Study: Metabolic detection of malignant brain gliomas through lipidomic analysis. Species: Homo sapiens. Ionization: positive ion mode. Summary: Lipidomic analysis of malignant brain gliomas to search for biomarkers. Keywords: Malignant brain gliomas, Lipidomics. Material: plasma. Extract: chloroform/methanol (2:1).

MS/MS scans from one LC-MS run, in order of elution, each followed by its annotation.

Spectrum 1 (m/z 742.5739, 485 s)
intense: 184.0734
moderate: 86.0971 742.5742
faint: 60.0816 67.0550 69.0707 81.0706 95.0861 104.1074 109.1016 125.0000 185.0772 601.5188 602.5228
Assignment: Level 3: PC O-34:3 | C42H80NO7P | [M+H]+.
Peak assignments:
m/z 742.5742 C42H81NO7P+ precursor
m/z 601.5188 C39H69O4+
m/z 125.0000 C2H6O4P+
m/z 86.0971 C5H12N+

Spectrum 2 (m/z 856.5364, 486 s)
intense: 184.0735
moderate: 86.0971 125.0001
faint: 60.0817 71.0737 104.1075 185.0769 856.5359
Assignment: Not annotated.

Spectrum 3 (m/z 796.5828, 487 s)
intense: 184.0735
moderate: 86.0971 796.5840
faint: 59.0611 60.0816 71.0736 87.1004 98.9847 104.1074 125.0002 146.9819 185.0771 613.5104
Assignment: Best ion formula, uncertain: C45H83NO8P+.
Peak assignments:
m/z 796.5840 C45H83NO8P+ precursor
m/z 125.0002 C2H6O4P+
m/z 86.0971 C5H12N+

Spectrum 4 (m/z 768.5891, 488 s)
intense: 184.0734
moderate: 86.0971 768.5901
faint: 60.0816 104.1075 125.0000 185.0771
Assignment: [M+H]+ of PC O-36:4, C44H82NO7P (rule-based lipid annotation). Sum composition; the individual chains are not resolved.
Peak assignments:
m/z 768.5901 C44H83NO7P+ precursor
m/z 125.0000 C2H6O4P+
m/z 86.0971 C5H12N+

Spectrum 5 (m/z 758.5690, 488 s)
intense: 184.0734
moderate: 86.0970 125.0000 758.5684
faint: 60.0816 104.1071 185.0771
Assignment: Fragments are those of a phosphatidylcholine. Mass fits PC 34:2, C42H80NO8P, as [M+H]+.
Peak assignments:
m/z 758.5684 C42H81NO8P+ precursor
m/z 125.0000 C2H6O4P+
m/z 86.0970 C5H12N+

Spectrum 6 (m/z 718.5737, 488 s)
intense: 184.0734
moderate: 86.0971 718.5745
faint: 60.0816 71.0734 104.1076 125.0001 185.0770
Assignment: [M+H]+ of PC O-32:1, C40H80NO7P (rule-based lipid annotation). Only the total of carbons and double bonds is known.
Peak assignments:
m/z 718.5745 C40H81NO7P+ precursor
m/z 125.0001 C2H6O4P+
m/z 86.0971 C5H12N+

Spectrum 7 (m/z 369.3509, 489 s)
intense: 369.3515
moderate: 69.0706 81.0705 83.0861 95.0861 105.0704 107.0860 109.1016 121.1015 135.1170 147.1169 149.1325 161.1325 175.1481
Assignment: Ion formula C27H45+; adduct and structure open. Estimated probability 1.00.
Peak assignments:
m/z 369.3515 C27H45+ precursor
m/z 175.1481 C13H19+
m/z 161.1325 C12H17+
m/z 149.1325 C11H17+
m/z 147.1169 C11H15+
m/z 135.1170 C10H15+
m/z 121.1015 C9H13+
m/z 109.1016 C8H13+
m/z 107.0860 C8H11+
m/z 105.0704 C8H9+
m/z 95.0861 C7H11+
m/z 83.0861 C6H11+
m/z 81.0705 C6H9+
m/z 69.0706 C5H9+

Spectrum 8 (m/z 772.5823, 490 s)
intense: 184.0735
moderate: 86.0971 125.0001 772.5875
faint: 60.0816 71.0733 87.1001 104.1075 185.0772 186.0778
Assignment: Ion formula C43H83NO8P+; adduct and structure open. Estimated probability 0.99.
Peak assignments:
m/z 772.5875 C43H83NO8P+ precursor
m/z 125.0001 C2H6O4P+
m/z 86.0971 C5H12N+
m/z 60.0816 C3H10N+

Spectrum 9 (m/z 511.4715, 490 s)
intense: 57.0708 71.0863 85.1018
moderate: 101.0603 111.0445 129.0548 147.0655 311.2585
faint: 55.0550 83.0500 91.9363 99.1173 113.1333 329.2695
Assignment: Ion formula C32H63O4+; adduct and structure open. Likely class: Fatty Acyls. Estimated probability 0.99.
Peak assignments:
m/z 329.2695 C19H37O4+
m/z 311.2585 C19H35O3+
m/z 147.0655 C6H11O4+
m/z 129.0548 C6H9O3+
m/z 113.1333 C8H17+
m/z 111.0445 C6H7O2+
m/z 101.0603 C5H9O2+
m/z 99.1173 C7H15+
m/z 85.1018 C6H13+
m/z 71.0863 C5H11+
m/z 57.0708 C4H9+
m/z 55.0550 C4H7+

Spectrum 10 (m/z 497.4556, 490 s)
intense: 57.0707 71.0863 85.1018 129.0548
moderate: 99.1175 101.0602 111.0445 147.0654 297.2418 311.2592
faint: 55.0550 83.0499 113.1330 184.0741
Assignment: Ion formula C31H61O4+; adduct and structure open. Estimated probability 0.99.
Peak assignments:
m/z 311.2592 C19H35O3+
m/z 147.0654 C6H11O4+
m/z 129.0548 C6H9O3+
m/z 113.1330 C8H17+
m/z 111.0445 C6H7O2+
m/z 101.0602 C5H9O2+
m/z 99.1175 C7H15+
m/z 85.1018 C6H13+
m/z 83.0499 C5H7O+
m/z 71.0863 C5H11+
m/z 57.0707 C4H9+
m/z 55.0550 C4H7+

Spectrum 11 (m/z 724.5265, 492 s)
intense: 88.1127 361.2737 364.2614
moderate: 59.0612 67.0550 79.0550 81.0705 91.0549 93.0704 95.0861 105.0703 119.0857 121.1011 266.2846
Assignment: Ion formula C41H75NO7P+; adduct and structure open. Likely class: Glycerophospholipids. Estimated probability 0.99.
Peak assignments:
m/z 364.2614 C18H39NO4P+
m/z 361.2737 C23H37O3+
m/z 266.2846 C18H36N+
m/z 121.1011 C9H13+
m/z 119.0857 C9H11+
m/z 105.0703 C8H9+
m/z 95.0861 C7H11+
m/z 93.0704 C7H9+
m/z 91.0549 C7H7+
m/z 88.1127 C5H14N+
m/z 81.0705 C6H9+
m/z 79.0550 C6H7+
m/z 67.0550 C5H7+

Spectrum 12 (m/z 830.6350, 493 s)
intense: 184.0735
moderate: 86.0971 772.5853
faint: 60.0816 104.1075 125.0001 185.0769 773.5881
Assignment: Not annotated.

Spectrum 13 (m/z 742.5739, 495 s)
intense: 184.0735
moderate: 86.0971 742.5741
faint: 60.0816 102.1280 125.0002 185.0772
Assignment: [M+H]+ of PC O-34:3, C42H80NO7P (rule-based lipid annotation).
Peak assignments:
m/z 742.5741 C42H81NO7P+ precursor
m/z 125.0002 C2H6O4P+
m/z 86.0971 C5H12N+

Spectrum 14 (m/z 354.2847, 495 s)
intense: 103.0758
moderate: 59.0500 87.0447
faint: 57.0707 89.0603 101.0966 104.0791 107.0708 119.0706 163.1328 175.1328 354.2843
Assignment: Ion C17H40NO6+, likely [M+NH4]+ of C17H36O6; structure open. Estimated probability 0.95.
Chance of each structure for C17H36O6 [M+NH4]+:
CCCCOCCOCCOCOCCOCCOCCCC (42%)
something else (58%)
Peak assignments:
m/z 354.2843 C17H40NO6+ precursor
m/z 175.1328 C9H19O3+
m/z 103.0758 C5H11O2+
m/z 87.0447 C4H7O2+
m/z 59.0500 C3H7O+

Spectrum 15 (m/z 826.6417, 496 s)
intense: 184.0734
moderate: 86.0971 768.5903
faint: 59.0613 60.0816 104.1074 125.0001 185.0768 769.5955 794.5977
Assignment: No annotation.

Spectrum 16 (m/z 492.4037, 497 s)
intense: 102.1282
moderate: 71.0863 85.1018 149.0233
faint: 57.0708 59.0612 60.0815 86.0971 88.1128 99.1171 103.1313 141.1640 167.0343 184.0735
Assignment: Ion formula C30H54NO4+; adduct and structure open. Estimated probability 0.97.
Peak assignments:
m/z 149.0233 C8H5O3+
m/z 141.1640 C10H21+
m/z 85.1018 C6H13+
m/z 71.0863 C5H11+
m/z 57.0708 C4H9+

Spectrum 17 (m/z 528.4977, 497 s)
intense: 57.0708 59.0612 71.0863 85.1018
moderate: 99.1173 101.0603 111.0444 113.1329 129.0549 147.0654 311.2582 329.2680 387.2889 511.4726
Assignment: Ion C32H66NO4+, likely [M+NH4]+ of C32H62O4; structure open. Likely class: Fatty Acyls. Estimated probability 0.95.
Chance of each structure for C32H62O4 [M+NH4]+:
bis(11-methyldodecyl) hexanedioate, CC(C)CCCCCCCCCCOC(=O)CCCCC(=O)OCCCCCCCCCCC(C)C (8%)
ditridecyl hexanedioate, CCCCCCCCCCCCCOC(=O)CCCCC(=O)OCCCCCCCCCCCCC (7%)
something else (85%)
Peak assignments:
m/z 511.4726 C32H63O4+ (NH3 lost)
m/z 329.2680 C19H37O4+
m/z 147.0654 C6H11O4+
m/z 129.0549 C6H9O3+
m/z 113.1329 C8H17+
m/z 111.0444 C6H7O2+
m/z 101.0603 C5H9O2+
m/z 99.1173 C7H15+
m/z 85.1018 C6H13+
m/z 71.0863 C5H11+
m/z 57.0708 C4H9+

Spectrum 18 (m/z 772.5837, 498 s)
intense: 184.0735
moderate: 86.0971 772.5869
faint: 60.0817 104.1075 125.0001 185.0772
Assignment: Ion formula C43H83NO8P+; adduct and structure open. Estimated probability 0.99.
Peak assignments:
m/z 772.5869 C43H83NO8P+ precursor
m/z 125.0001 C2H6O4P+
m/z 86.0971 C5H12N+
m/z 60.0817 C3H10N+

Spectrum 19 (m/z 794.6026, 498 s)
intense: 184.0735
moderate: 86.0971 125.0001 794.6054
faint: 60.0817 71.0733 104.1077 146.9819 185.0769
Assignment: Lipid: PC O-38:5 (C46H84NO7P, [M+H]+). Only the total of carbons and double bonds is known.
Peak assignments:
m/z 794.6054 C46H85NO7P+ precursor
m/z 125.0001 C2H6O4P+
m/z 86.0971 C5H12N+

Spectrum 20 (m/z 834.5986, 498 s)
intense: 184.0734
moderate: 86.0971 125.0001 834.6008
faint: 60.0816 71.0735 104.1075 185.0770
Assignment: phosphatidylcholine; PC 40:6; C48H84NO8P; [M+H]+. Only the total of carbons and double bonds is known.
Peak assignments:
m/z 834.6008 C48H85NO8P+ precursor
m/z 125.0001 C2H6O4P+
m/z 86.0971 C5H12N+

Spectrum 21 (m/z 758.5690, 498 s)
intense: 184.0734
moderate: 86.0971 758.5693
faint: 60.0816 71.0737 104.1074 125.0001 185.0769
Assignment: phosphatidylcholine; PC 34:2; C42H80NO8P; [M+H]+.
Peak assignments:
m/z 758.5693 C42H81NO8P+ precursor
m/z 125.0001 C2H6O4P+
m/z 86.0971 C5H12N+

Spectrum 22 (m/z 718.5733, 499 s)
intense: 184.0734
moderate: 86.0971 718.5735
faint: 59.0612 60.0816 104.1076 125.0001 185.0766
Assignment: Level 3: PC O-32:1 | C40H80NO7P | [M+H]+. Sum composition; the individual chains are not resolved.
Peak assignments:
m/z 718.5735 C40H81NO7P+ precursor
m/z 125.0001 C2H6O4P+
m/z 86.0971 C5H12N+

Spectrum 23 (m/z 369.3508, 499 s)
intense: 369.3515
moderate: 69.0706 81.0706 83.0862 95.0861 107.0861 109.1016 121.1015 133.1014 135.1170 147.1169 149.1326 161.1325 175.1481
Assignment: Ion formula C27H45+; adduct and structure open. Estimated probability 1.00.
Peak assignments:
m/z 369.3515 C27H45+ precursor
m/z 175.1481 C13H19+
m/z 161.1325 C12H17+
m/z 149.1326 C11H17+
m/z 147.1169 C11H15+
m/z 135.1170 C10H15+
m/z 133.1014 C10H13+
m/z 121.1015 C9H13+
m/z 109.1016 C8H13+
m/z 107.0861 C8H11+
m/z 95.0861 C7H11+
m/z 83.0862 C6H11+
m/z 81.0706 C6H9+
m/z 69.0706 C5H9+

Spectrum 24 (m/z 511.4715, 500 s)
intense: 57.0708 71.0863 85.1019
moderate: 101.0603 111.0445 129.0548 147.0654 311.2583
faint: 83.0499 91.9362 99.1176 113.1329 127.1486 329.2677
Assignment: Ion formula C32H63O4+; adduct and structure open. Estimated probability 0.98.
Peak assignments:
m/z 311.2583 C19H35O3+
m/z 147.0654 C6H11O4+
m/z 129.0548 C6H9O3+
m/z 113.1329 C8H17+
m/z 111.0445 C6H7O2+
m/z 101.0603 C5H9O2+
m/z 99.1176 C7H15+
m/z 85.1019 C6H13+
m/z 83.0499 C5H7O+
m/z 71.0863 C5H11+
m/z 57.0708 C4H9+

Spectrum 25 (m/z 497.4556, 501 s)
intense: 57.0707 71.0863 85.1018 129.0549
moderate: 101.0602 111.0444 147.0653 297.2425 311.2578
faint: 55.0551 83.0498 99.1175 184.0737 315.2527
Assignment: Ion formula C31H61O4+; adduct and structure open. Estimated probability 0.99.
Peak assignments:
m/z 315.2527 C18H35O4+
m/z 311.2578 C19H35O3+
m/z 297.2425 C18H33O3+
m/z 147.0653 C6H11O4+
m/z 129.0549 C6H9O3+
m/z 111.0444 C6H7O2+
m/z 101.0602 C5H9O2+
m/z 99.1175 C7H15+
m/z 85.1018 C6H13+
m/z 83.0498 C5H7O+
m/z 71.0863 C5H11+
m/z 57.0707 C4H9+
m/z 55.0551 C4H7+

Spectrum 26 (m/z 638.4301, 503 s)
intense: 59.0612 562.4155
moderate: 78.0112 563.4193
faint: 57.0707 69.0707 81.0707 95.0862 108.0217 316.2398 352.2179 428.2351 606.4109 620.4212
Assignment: Formula C31H53F2N9O3 ([M+H]+), rings plus double bonds: 9. No structure assigned.
Peak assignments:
m/z 620.4212 C31H52F2N9O2+ (H2O lost)
m/z 606.4109 C30H50F2N9O2+ (CH4O lost)
m/z 428.2351 C17H28F2N9O2+
m/z 95.0862 C7H11+
m/z 81.0707 C6H9+
m/z 69.0707 C5H9+
m/z 59.0612 C2H7N2+
m/z 57.0707 C4H9+

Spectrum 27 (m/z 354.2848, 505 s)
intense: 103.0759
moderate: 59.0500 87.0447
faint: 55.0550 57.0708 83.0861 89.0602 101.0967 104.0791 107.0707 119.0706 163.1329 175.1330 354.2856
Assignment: Ion C17H40NO6+, likely [M+NH4]+ of C17H36O6; structure open. Estimated probability 0.95.
Chance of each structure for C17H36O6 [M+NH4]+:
CCCCOCCOCCOCOCCOCCOCCCC (42%)
something else (58%)
Peak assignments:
m/z 354.2856 C17H40NO6+ precursor
m/z 175.1330 C9H19O3+
m/z 103.0759 C5H11O2+
m/z 87.0447 C4H7O2+
m/z 59.0500 C3H7O+

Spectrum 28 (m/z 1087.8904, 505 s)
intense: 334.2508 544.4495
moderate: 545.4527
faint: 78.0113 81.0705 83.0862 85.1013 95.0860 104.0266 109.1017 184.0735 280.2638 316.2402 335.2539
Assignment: No annotation.

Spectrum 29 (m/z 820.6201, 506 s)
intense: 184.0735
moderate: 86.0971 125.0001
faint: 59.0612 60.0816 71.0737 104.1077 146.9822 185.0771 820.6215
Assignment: [M+H]+ of PC O-40:6, C48H86NO7P (rule-based lipid annotation).
Peak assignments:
m/z 820.6215 C48H87NO7P+ precursor
m/z 125.0001 C2H6O4P+
m/z 86.0971 C5H12N+

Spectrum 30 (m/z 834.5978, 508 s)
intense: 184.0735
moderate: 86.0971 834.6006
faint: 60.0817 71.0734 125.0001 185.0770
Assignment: Lipid: PC 40:6 (C48H84NO8P, [M+H]+).
Peak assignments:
m/z 834.6006 C48H85NO8P+ precursor
m/z 125.0001 C2H6O4P+
m/z 86.0971 C5H12N+

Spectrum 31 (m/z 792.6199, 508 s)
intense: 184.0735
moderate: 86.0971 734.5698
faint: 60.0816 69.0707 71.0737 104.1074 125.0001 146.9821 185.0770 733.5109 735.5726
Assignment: No annotation.

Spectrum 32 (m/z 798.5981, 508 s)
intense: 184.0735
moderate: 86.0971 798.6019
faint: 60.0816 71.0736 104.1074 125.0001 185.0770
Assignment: Ion formula C45H85NO8P+; adduct and structure open. Estimated probability 1.00.
Peak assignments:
m/z 798.6019 C45H85NO8P+ precursor
m/z 125.0001 C2H6O4P+
m/z 86.0971 C5H12N+

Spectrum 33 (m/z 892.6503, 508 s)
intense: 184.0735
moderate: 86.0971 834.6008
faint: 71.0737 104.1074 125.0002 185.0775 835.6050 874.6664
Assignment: Unassigned.
